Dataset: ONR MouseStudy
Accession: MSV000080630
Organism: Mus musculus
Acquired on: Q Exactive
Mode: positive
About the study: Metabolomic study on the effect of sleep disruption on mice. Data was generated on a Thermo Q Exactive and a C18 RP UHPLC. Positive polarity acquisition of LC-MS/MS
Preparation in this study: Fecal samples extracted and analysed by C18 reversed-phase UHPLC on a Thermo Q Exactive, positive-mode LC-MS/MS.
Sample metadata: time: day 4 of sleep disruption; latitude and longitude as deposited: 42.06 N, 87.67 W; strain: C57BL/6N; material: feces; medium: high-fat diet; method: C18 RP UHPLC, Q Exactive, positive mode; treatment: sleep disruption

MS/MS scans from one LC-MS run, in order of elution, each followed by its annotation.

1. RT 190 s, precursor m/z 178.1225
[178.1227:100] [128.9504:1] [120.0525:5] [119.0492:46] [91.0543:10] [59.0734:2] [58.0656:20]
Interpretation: The ion is C11H16NO+. Class: Benzene and substituted derivatives. Confidence 1.00.
Peaks:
- m/z 178.1227 C11H16NO+ (precursor)
- m/z 119.0492 C8H7O+
- m/z 91.0543 C7H7+
- m/z 58.0656 C3H8N+
Structure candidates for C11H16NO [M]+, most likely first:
- 0.18 (3-formylphenyl)methyl-trimethylazanium, C[N+](C)(C)Cc1cccc(C=O)c1
- 0.18 (2-formylphenyl)methyl-trimethylazanium, C[N+](C)(C)Cc1ccccc1C=O
- 0.16 trimethyl(phenacyl)azanium, C[N+](C)(C)CC(=O)c1ccccc1
- 0.04 (4-formylphenyl)methyl-trimethylazanium, C[N+](C)(C)Cc1ccc(C=O)cc1
- 0.44 other

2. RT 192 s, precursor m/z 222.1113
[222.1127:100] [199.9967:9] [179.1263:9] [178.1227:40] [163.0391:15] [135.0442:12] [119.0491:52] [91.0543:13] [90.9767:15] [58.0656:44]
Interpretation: The ion is C12H16NO3+. Confidence 1.00.
Peaks:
- m/z 222.1127 C12H16NO3+ (precursor)
- m/z 178.1227 C11H16NO+
- m/z 163.0391 C9H7O3+
- m/z 135.0442 C8H7O2+
- m/z 119.0491 C8H7O+
- m/z 91.0543 C7H7+
- m/z 58.0656 C3H8N+
Structure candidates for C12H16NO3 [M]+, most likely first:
- 0.09 C[N+](C)(C)CC(=O)c1ccc(C(=O)O)cc1 (in silico)
- 0.07 C[N+](C)(C)C(C(=O)O)C(=O)c1ccccc1 (in silico)
- 0.84 other

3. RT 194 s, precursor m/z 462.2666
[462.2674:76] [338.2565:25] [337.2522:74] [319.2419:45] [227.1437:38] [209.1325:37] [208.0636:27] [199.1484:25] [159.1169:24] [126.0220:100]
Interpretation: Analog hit: Taurodeoxycholic acid | CC(CCC(=O)NCCS(=O)(=O)O)C1CCC2C3CCC4CC(O)CCC4(C)C3CC(O)C12C | [M+H-2H2O]+ | delta -2.0157 | -H2. That gives C26H40NO4S+. The scaffold is a hypothesis.
Peaks:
- m/z 462.2674 C26H40NO4S+ (precursor)
- m/z 337.2522 C24H33O+
- m/z 319.2419 C24H31+
- m/z 227.1437 C16H19O+
- m/z 209.1325 C16H17+
- m/z 208.0636 C7H14NO4S+
- m/z 199.1484 C15H19+
- m/z 159.1169 C12H15+
- m/z 126.0220 C2H8NO3S+

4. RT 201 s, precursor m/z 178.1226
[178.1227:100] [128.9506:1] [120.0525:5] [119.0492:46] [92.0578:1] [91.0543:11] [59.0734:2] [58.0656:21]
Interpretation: The ion is C11H16NO+. Class: Benzene and substituted derivatives. Confidence 1.00.
Peaks:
- m/z 178.1227 C11H16NO+ (precursor)
- m/z 119.0492 C8H7O+
- m/z 91.0543 C7H7+
- m/z 58.0656 C3H8N+
Structure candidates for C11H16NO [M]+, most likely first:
- 0.34 (3-formylphenyl)methyl-trimethylazanium, C[N+](C)(C)Cc1cccc(C=O)c1
- 0.27 (2-formylphenyl)methyl-trimethylazanium, C[N+](C)(C)Cc1ccccc1C=O
- 0.16 trimethyl(phenacyl)azanium, C[N+](C)(C)CC(=O)c1ccccc1
- 0.04 (4-formylphenyl)methyl-trimethylazanium, C[N+](C)(C)Cc1ccc(C=O)cc1
- 0.19 other

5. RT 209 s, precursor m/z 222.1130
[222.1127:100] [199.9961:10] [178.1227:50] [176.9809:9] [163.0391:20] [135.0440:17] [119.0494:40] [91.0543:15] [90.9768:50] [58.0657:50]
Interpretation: The ion is C12H16NO3+. Confidence 1.00.
Peaks:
- m/z 222.1127 C12H16NO3+ (precursor)
- m/z 178.1227 C11H16NO+
- m/z 163.0391 C9H7O3+
- m/z 135.0440 C8H7O2+
- m/z 119.0494 C8H7O+
- m/z 91.0543 C7H7+
- m/z 58.0657 C3H8N+
Structure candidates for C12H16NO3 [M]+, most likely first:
- 0.09 C[N+](C)(C)CC(=O)c1ccc(C(=O)O)cc1 (in silico)
- 0.07 C[N+](C)(C)C(C(=O)O)C(=O)c1ccccc1 (in silico)
- 0.84 other

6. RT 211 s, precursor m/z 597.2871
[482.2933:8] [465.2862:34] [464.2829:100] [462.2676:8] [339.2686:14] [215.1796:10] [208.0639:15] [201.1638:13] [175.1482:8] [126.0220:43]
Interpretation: Taurochenodeoxycholic acid 3-sulfate, CC(CCC(=O)NCCS(=O)(=O)O)C1CCC2C3C(O)CC4CC(OS(=O)(=O)O)CCC4(C)C3CCC12C or a close isomer (C26H45NO9S2, [M+NH4]+). Class: Steroids and steroid derivatives. Confidence 0.90.
Peaks:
- m/z 464.2829 C22H42NO9+
- m/z 462.2676 C22H40NO9+
- m/z 339.2686 C24H35O+
- m/z 215.1796 C16H23+
- m/z 208.0639 C7H14NO4S+
- m/z 201.1638 C15H21+
- m/z 175.1482 C13H19+
- m/z 126.0220 C2H8NO3S+
Structure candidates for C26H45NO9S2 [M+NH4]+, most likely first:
- 0.38 Taurochenodeoxycholic acid 3-sulfate, CC(CCC(=O)NCCS(=O)(=O)O)C1CCC2C3C(O)CC4CC(OS(=O)(=O)O)CCC4(C)C3CCC12C
- 0.12 Taurochenodeoxycholic acid 7-sulfate, CC(CCC(=O)NCCS(=O)(=O)O)C1CCC2C3C(OS(=O)(=O)O)CC4CC(O)CCC4(C)C3CCC12C
- 0.09 taurodeoxycholic acid 3-sulfate, CC(CCC(=O)NCCS(=O)(=O)O)C1CCC2C3CCC4CC(OS(=O)(=O)O)CCC4(C)C3CC(O)C12C
- 0.41 other

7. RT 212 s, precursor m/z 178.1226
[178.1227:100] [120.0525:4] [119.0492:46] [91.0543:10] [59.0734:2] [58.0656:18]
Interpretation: The ion is C11H16NO+. Class: Benzene and substituted derivatives. Confidence 1.00.
Peaks:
- m/z 178.1227 C11H16NO+ (precursor)
- m/z 119.0492 C8H7O+
- m/z 91.0543 C7H7+
- m/z 58.0656 C3H8N+
Structure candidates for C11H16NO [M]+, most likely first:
- 0.18 (3-formylphenyl)methyl-trimethylazanium, C[N+](C)(C)Cc1cccc(C=O)c1
- 0.18 (2-formylphenyl)methyl-trimethylazanium, C[N+](C)(C)Cc1ccccc1C=O
- 0.16 trimethyl(phenacyl)azanium, C[N+](C)(C)CC(=O)c1ccccc1
- 0.04 (4-formylphenyl)methyl-trimethylazanium, C[N+](C)(C)Cc1ccc(C=O)cc1
- 0.44 other

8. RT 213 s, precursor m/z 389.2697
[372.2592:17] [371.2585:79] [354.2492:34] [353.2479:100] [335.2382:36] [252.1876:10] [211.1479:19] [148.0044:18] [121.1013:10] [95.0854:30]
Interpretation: The ion is C24H37O4+. Class: Steroids and steroid derivatives. Confidence 1.00.
Peaks:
- m/z 371.2585 C24H35O3+
- m/z 353.2479 C24H33O2+
- m/z 335.2382 C24H31O+
- m/z 252.1876 C19H24+•
- m/z 211.1479 C16H19+
- m/z 121.1013 C9H13+
- m/z 95.0854 C7H11+

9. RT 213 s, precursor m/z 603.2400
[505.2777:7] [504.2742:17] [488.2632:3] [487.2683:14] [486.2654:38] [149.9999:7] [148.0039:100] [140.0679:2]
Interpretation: Not annotated.

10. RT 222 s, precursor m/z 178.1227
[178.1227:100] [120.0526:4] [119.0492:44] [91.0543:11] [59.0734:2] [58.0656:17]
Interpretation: The ion is C11H16NO+. Class: Benzene and substituted derivatives. Confidence 1.00.
Peaks:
- m/z 178.1227 C11H16NO+ (precursor)
- m/z 119.0492 C8H7O+
- m/z 91.0543 C7H7+
- m/z 58.0656 C3H8N+
Structure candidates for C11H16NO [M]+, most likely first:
- 0.34 (3-formylphenyl)methyl-trimethylazanium, C[N+](C)(C)Cc1cccc(C=O)c1
- 0.27 (2-formylphenyl)methyl-trimethylazanium, C[N+](C)(C)Cc1ccccc1C=O
- 0.16 trimethyl(phenacyl)azanium, C[N+](C)(C)CC(=O)c1ccccc1
- 0.04 (4-formylphenyl)methyl-trimethylazanium, C[N+](C)(C)Cc1ccc(C=O)cc1
- 0.19 other

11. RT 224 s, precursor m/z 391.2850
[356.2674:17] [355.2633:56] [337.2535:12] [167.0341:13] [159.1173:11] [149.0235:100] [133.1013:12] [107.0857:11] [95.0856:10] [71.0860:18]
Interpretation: The ion is C24H39O4+. Class: Steroids and steroid derivatives. Confidence 1.00.
Peaks:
- m/z 355.2633 C24H35O2+
- m/z 337.2535 C24H33O+
- m/z 167.0341 C8H7O4+
- m/z 159.1173 C12H15+
- m/z 149.0235 C8H5O3+
- m/z 133.1013 C10H13+
- m/z 107.0857 C8H11+
- m/z 95.0856 C7H11+
- m/z 71.0860 C5H11+

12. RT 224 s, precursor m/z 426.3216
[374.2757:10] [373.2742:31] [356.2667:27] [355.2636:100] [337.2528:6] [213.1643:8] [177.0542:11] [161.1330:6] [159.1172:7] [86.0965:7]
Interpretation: The ion is C24H44NO5+. Class: Steroids and steroid derivatives. Confidence 1.00.
Peaks:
- m/z 373.2742 C24H37O3+
- m/z 355.2636 C24H35O2+
- m/z 337.2528 C24H33O+
- m/z 213.1643 C16H21+
- m/z 177.0542 C10H9O3+
- m/z 161.1330 C12H17+
- m/z 159.1172 C12H15+

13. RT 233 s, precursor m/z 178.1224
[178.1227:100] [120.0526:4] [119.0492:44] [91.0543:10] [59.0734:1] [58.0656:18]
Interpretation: The ion is C11H16NO+. Class: Benzene and substituted derivatives. Confidence 1.00.
Peaks:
- m/z 178.1227 C11H16NO+ (precursor)
- m/z 119.0492 C8H7O+
- m/z 91.0543 C7H7+
- m/z 58.0656 C3H8N+
Structure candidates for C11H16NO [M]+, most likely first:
- 0.34 (3-formylphenyl)methyl-trimethylazanium, C[N+](C)(C)Cc1cccc(C=O)c1
- 0.27 (2-formylphenyl)methyl-trimethylazanium, C[N+](C)(C)Cc1ccccc1C=O
- 0.16 trimethyl(phenacyl)azanium, C[N+](C)(C)CC(=O)c1ccccc1
- 0.04 (4-formylphenyl)methyl-trimethylazanium, C[N+](C)(C)Cc1ccc(C=O)cc1
- 0.19 other

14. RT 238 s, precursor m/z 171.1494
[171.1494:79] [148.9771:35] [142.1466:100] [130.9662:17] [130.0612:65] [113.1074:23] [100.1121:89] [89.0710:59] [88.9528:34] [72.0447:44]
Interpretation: Ion C9H19N2O+, likely [M+H]+ of C9H18N2O; structure open. Confidence 0.94.
Peaks:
- m/z 171.1494 C9H19N2O+ (precursor)
- m/z 113.1074 C6H13N2+
- m/z 100.1121 C6H14N+
- m/z 89.0710 C3H9N2O+
- m/z 72.0447 C3H6NO+

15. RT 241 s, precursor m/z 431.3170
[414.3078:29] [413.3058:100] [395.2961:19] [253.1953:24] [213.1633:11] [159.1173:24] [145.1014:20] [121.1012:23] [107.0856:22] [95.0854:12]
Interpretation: The ion is C27H43O4+. Class: Steroids and steroid derivatives. Confidence 1.00.
Peaks:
- m/z 413.3058 C27H41O3+
- m/z 395.2961 C27H39O2+
- m/z 253.1953 C19H25+
- m/z 213.1633 C16H21+
- m/z 159.1173 C12H15+
- m/z 145.1014 C11H13+
- m/z 121.1012 C9H13+
- m/z 107.0856 C8H11+
- m/z 95.0854 C7H11+

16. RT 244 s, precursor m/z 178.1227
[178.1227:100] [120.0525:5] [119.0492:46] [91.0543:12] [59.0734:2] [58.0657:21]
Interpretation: The ion is C11H16NO+. Class: Benzene and substituted derivatives. Confidence 1.00.
Peaks:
- m/z 178.1227 C11H16NO+ (precursor)
- m/z 119.0492 C8H7O+
- m/z 91.0543 C7H7+
- m/z 58.0657 C3H8N+
Structure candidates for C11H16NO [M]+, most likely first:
- 0.34 (3-formylphenyl)methyl-trimethylazanium, C[N+](C)(C)Cc1cccc(C=O)c1
- 0.27 (2-formylphenyl)methyl-trimethylazanium, C[N+](C)(C)Cc1ccccc1C=O
- 0.16 trimethyl(phenacyl)azanium, C[N+](C)(C)CC(=O)c1ccccc1
- 0.04 (4-formylphenyl)methyl-trimethylazanium, C[N+](C)(C)Cc1ccc(C=O)cc1
- 0.19 other

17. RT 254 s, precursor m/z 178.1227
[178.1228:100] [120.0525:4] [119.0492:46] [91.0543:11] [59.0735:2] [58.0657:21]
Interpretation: The ion is C11H16NO+. Class: Benzene and substituted derivatives. Confidence 1.00.
Peaks:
- m/z 178.1228 C11H16NO+ (precursor)
- m/z 119.0492 C8H7O+
- m/z 91.0543 C7H7+
- m/z 58.0657 C3H8N+
Structure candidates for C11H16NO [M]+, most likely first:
- 0.34 (3-formylphenyl)methyl-trimethylazanium, C[N+](C)(C)Cc1cccc(C=O)c1
- 0.27 (2-formylphenyl)methyl-trimethylazanium, C[N+](C)(C)Cc1ccccc1C=O
- 0.16 trimethyl(phenacyl)azanium, C[N+](C)(C)CC(=O)c1ccccc1
- 0.04 (4-formylphenyl)methyl-trimethylazanium, C[N+](C)(C)Cc1ccc(C=O)cc1
- 0.19 other

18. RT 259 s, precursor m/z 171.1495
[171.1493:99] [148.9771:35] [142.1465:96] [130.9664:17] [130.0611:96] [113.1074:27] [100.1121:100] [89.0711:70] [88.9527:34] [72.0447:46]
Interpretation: Ion C9H19N2O+, likely [M+H]+ of C9H18N2O; structure open. Confidence 0.94.
Peaks:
- m/z 171.1493 C9H19N2O+ (precursor)
- m/z 113.1074 C6H13N2+
- m/z 100.1121 C6H14N+
- m/z 89.0711 C3H9N2O+
- m/z 72.0447 C3H6NO+

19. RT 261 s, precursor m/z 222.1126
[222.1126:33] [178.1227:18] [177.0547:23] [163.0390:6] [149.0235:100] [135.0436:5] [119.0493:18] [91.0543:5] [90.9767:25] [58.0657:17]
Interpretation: The ion is C12H16NO3+. Confidence 0.99.
Peaks:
- m/z 222.1126 C12H16NO3+ (precursor)
- m/z 178.1227 C11H16NO+
- m/z 177.0547 C10H9O3+
- m/z 163.0390 C9H7O3+
- m/z 149.0235 C8H5O3+
- m/z 135.0436 C8H7O2+
- m/z 119.0493 C8H7O+
- m/z 91.0543 C7H7+
- m/z 58.0657 C3H8N+

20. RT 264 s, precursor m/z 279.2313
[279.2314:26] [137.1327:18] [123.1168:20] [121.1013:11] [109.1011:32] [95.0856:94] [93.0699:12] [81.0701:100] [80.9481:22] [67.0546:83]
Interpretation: The ion is C18H31O2+. Class: Fatty Acyls. Confidence 1.00.
Peaks:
- m/z 279.2314 C18H31O2+ (precursor)
- m/z 137.1327 C10H17+
- m/z 123.1168 C9H15+
- m/z 121.1013 C9H13+
- m/z 109.1011 C8H13+
- m/z 95.0856 C7H11+
- m/z 93.0699 C7H9+
- m/z 81.0701 C6H9+
- m/z 67.0546 C5H7+

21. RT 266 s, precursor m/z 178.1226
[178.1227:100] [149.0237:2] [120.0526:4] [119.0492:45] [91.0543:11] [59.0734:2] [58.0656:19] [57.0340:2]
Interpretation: The ion is C11H16NO+. Class: Benzene and substituted derivatives. Confidence 1.00.
Peaks:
- m/z 178.1227 C11H16NO+ (precursor)
- m/z 119.0492 C8H7O+
- m/z 91.0543 C7H7+
- m/z 58.0656 C3H8N+
- m/z 57.0340 C3H5O+
Structure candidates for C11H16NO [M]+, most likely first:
- 0.34 (3-formylphenyl)methyl-trimethylazanium, C[N+](C)(C)Cc1cccc(C=O)c1
- 0.27 (2-formylphenyl)methyl-trimethylazanium, C[N+](C)(C)Cc1ccccc1C=O
- 0.16 trimethyl(phenacyl)azanium, C[N+](C)(C)CC(=O)c1ccccc1
- 0.04 (4-formylphenyl)methyl-trimethylazanium, C[N+](C)(C)Cc1ccc(C=O)cc1
- 0.19 other

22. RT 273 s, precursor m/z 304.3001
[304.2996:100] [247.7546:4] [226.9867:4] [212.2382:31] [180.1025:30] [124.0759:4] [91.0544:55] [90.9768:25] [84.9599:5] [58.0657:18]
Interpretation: Benzododecinium, CCCCCCCCCCCC[N+](C)(C)Cc1ccccc1 or a close isomer (C21H38N, [M]+). Class: Benzene and substituted derivatives. Confidence 0.96.
Peaks:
- m/z 304.2996 C21H38N+ (precursor)
- m/z 212.2382 C14H30N+
- m/z 91.0544 C7H7+
- m/z 58.0657 C3H8N+
Structure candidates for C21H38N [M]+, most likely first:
- 0.96 Benzododecinium, CCCCCCCCCCCC[N+](C)(C)Cc1ccccc1
- 0.04 other

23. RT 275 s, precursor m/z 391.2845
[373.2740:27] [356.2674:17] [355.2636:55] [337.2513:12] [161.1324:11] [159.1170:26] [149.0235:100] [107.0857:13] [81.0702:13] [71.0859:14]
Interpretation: The ion is C24H39O4+. Class: Steroids and steroid derivatives. Confidence 1.00.
Peaks:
- m/z 373.2740 C24H37O3+
- m/z 355.2636 C24H35O2+
- m/z 337.2513 C24H33O+
- m/z 161.1324 C12H17+
- m/z 159.1170 C12H15+
- m/z 149.0235 C8H5O3+
- m/z 107.0857 C8H11+
- m/z 81.0702 C6H9+
- m/z 71.0859 C5H11+

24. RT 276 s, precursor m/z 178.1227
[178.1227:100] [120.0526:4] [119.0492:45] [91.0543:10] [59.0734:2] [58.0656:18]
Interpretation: The ion is C11H16NO+. Class: Benzene and substituted derivatives. Confidence 1.00.
Peaks:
- m/z 178.1227 C11H16NO+ (precursor)
- m/z 119.0492 C8H7O+
- m/z 91.0543 C7H7+
- m/z 58.0656 C3H8N+
Structure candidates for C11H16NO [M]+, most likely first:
- 0.34 (3-formylphenyl)methyl-trimethylazanium, C[N+](C)(C)Cc1cccc(C=O)c1
- 0.27 (2-formylphenyl)methyl-trimethylazanium, C[N+](C)(C)Cc1ccccc1C=O
- 0.16 trimethyl(phenacyl)azanium, C[N+](C)(C)CC(=O)c1ccccc1
- 0.04 (4-formylphenyl)methyl-trimethylazanium, C[N+](C)(C)Cc1ccc(C=O)cc1
- 0.19 other

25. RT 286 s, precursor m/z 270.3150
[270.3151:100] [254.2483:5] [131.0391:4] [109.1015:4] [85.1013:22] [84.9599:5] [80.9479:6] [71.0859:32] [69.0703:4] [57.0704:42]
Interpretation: The ion is C18H40N+. Class: Organonitrogen compounds. Confidence 1.00.
Peaks:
- m/z 270.3151 C18H40N+ (precursor)
- m/z 85.1013 C6H13+
- m/z 71.0859 C5H11+
- m/z 69.0703 C5H9+
- m/z 57.0704 C4H9+

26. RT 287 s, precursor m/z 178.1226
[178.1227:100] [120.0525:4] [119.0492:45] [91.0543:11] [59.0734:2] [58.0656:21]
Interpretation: The ion is C11H16NO+. Class: Benzene and substituted derivatives. Confidence 1.00.
Peaks:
- m/z 178.1227 C11H16NO+ (precursor)
- m/z 119.0492 C8H7O+
- m/z 91.0543 C7H7+
- m/z 58.0656 C3H8N+
Structure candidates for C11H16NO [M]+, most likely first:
- 0.34 (3-formylphenyl)methyl-trimethylazanium, C[N+](C)(C)Cc1cccc(C=O)c1
- 0.27 (2-formylphenyl)methyl-trimethylazanium, C[N+](C)(C)Cc1ccccc1C=O
- 0.16 trimethyl(phenacyl)azanium, C[N+](C)(C)CC(=O)c1ccccc1
- 0.04 (4-formylphenyl)methyl-trimethylazanium, C[N+](C)(C)Cc1ccc(C=O)cc1
- 0.19 other

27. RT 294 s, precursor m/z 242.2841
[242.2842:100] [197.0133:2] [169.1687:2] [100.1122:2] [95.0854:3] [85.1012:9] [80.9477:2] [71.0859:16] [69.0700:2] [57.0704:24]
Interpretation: The ion is C16H36N+. Class: Organonitrogen compounds. Confidence 1.00.
Peaks:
- m/z 242.2842 C16H36N+ (precursor)
- m/z 100.1122 C6H14N+
- m/z 85.1012 C6H13+
- m/z 71.0859 C5H11+
- m/z 69.0700 C5H9+
- m/z 57.0704 C4H9+

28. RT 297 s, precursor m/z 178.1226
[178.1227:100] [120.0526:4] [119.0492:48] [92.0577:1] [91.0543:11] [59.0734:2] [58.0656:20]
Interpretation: The ion is C11H16NO+. Class: Benzene and substituted derivatives. Confidence 1.00.
Peaks:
- m/z 178.1227 C11H16NO+ (precursor)
- m/z 119.0492 C8H7O+
- m/z 91.0543 C7H7+
- m/z 58.0656 C3H8N+
Structure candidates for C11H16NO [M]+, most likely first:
- 0.34 (3-formylphenyl)methyl-trimethylazanium, C[N+](C)(C)Cc1cccc(C=O)c1
- 0.27 (2-formylphenyl)methyl-trimethylazanium, C[N+](C)(C)Cc1ccccc1C=O
- 0.16 trimethyl(phenacyl)azanium, C[N+](C)(C)CC(=O)c1ccccc1
- 0.04 (4-formylphenyl)methyl-trimethylazanium, C[N+](C)(C)Cc1ccc(C=O)cc1
- 0.19 other

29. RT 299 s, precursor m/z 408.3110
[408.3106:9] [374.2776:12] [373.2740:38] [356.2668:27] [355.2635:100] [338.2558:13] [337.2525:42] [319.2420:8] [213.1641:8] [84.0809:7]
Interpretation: The ion is C24H42NO4+. Class: Steroids and steroid derivatives. Confidence 1.00.
Peaks:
- m/z 408.3106 C24H42NO4+ (precursor)
- m/z 373.2740 C24H37O3+
- m/z 355.2635 C24H35O2+
- m/z 337.2525 C24H33O+
- m/z 319.2420 C24H31+
- m/z 213.1641 C16H21+

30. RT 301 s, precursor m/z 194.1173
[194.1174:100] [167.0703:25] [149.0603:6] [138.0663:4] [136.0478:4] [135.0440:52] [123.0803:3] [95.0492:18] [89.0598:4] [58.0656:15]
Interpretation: The ion is C11H16NO2+. Confidence 0.97.
Peaks:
- m/z 194.1174 C11H16NO2+ (precursor)
- m/z 149.0603 C9H9O2+
- m/z 135.0440 C8H7O2+
- m/z 123.0803 C8H11O+
- m/z 95.0492 C6H7O+
- m/z 58.0656 C3H8N+

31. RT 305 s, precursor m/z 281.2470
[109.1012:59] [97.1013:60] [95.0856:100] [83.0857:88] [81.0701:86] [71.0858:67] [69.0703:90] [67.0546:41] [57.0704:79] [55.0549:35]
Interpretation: The ion is C18H33O2+. Class: Fatty Acyls. Confidence 1.00.
Peaks:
- m/z 109.1012 C8H13+
- m/z 97.1013 C7H13+
- m/z 95.0856 C7H11+
- m/z 83.0857 C6H11+
- m/z 81.0701 C6H9+
- m/z 71.0858 C5H11+
- m/z 69.0703 C5H9+
- m/z 67.0546 C5H7+
- m/z 57.0704 C4H9+
- m/z 55.0549 C4H7+

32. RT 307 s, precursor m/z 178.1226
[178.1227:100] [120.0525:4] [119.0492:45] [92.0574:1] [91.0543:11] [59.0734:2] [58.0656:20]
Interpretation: The ion is C11H16NO+. Class: Benzene and substituted derivatives. Confidence 1.00.
Peaks:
- m/z 178.1227 C11H16NO+ (precursor)
- m/z 119.0492 C8H7O+
- m/z 91.0543 C7H7+
- m/z 58.0656 C3H8N+
Structure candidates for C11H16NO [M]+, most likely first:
- 0.34 (3-formylphenyl)methyl-trimethylazanium, C[N+](C)(C)Cc1cccc(C=O)c1
- 0.27 (2-formylphenyl)methyl-trimethylazanium, C[N+](C)(C)Cc1ccccc1C=O
- 0.16 trimethyl(phenacyl)azanium, C[N+](C)(C)CC(=O)c1ccccc1
- 0.04 (4-formylphenyl)methyl-trimethylazanium, C[N+](C)(C)Cc1ccc(C=O)cc1
- 0.19 other

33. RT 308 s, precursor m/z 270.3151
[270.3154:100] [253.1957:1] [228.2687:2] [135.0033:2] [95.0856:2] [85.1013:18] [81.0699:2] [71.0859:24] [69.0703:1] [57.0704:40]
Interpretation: The ion is C18H40N+. Class: Organonitrogen compounds. Confidence 1.00.
Peaks:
- m/z 270.3154 C18H40N+ (precursor)
- m/z 228.2687 C15H34N+
- m/z 85.1013 C6H13+
- m/z 71.0859 C5H11+
- m/z 57.0704 C4H9+

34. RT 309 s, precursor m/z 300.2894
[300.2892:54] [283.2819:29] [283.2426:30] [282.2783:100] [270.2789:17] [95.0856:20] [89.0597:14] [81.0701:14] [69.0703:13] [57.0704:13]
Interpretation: Ion C18H38NO2+, likely [M+H]+ of C18H37NO2; structure open. Confidence 0.93.
Peaks:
- m/z 300.2892 C18H38NO2+ (precursor)
- m/z 282.2783 C18H36NO+
- m/z 270.2789 C17H36NO+
- m/z 95.0856 C7H11+
- m/z 81.0701 C6H9+
- m/z 69.0703 C5H9+
- m/z 57.0704 C4H9+
Structure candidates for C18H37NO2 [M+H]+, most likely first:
- 0.20 3-dehydro-sphinganine, CCCCCCCCCCCCCCCC(=O)C(N)CO
- 0.04 2-(2-hydroxyethylamino)hexadec-3-en-1-ol, CCCCCCCCCCCCC=CC(CO)NCCO
- 0.76 other

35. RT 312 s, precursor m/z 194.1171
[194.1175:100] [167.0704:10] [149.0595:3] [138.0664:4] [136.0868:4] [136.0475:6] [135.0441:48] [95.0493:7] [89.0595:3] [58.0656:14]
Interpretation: The ion is C11H16NO2+. Confidence 0.97.
Peaks:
- m/z 194.1175 C11H16NO2+ (precursor)
- m/z 149.0595 C9H9O2+
- m/z 135.0441 C8H7O2+
- m/z 95.0493 C6H7O+
- m/z 58.0656 C3H8N+

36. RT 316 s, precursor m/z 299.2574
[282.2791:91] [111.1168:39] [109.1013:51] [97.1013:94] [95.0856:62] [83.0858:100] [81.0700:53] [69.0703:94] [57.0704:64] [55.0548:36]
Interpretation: The ion is C18H35O3+. Confidence 1.00.
Peaks:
- m/z 111.1168 C8H15+
- m/z 109.1013 C8H13+
- m/z 97.1013 C7H13+
- m/z 95.0856 C7H11+
- m/z 83.0858 C6H11+
- m/z 81.0700 C6H9+
- m/z 69.0703 C5H9+
- m/z 57.0704 C4H9+
- m/z 55.0548 C4H7+

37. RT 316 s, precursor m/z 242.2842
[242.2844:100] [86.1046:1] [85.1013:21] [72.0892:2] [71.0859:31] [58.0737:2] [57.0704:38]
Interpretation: The ion is C16H36N+. Class: Organonitrogen compounds. Confidence 1.00.
Peaks:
- m/z 242.2844 C16H36N+ (precursor)
- m/z 85.1013 C6H13+
- m/z 71.0859 C5H11+
- m/z 57.0704 C4H9+

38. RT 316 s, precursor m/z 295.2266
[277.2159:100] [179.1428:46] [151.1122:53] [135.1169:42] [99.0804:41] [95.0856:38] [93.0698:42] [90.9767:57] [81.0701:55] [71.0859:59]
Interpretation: Ion C18H31O3+, likely [M+H]+ of C18H30O3; structure open. Confidence 0.83.
Peaks:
- m/z 277.2159 C18H29O2+
- m/z 179.1428 C12H19O+
- m/z 151.1122 C10H15O+
- m/z 135.1169 C10H15+
- m/z 99.0804 C6H11O+
- m/z 95.0856 C7H11+
- m/z 93.0698 C7H9+
- m/z 81.0701 C6H9+
- m/z 71.0859 C5H11+
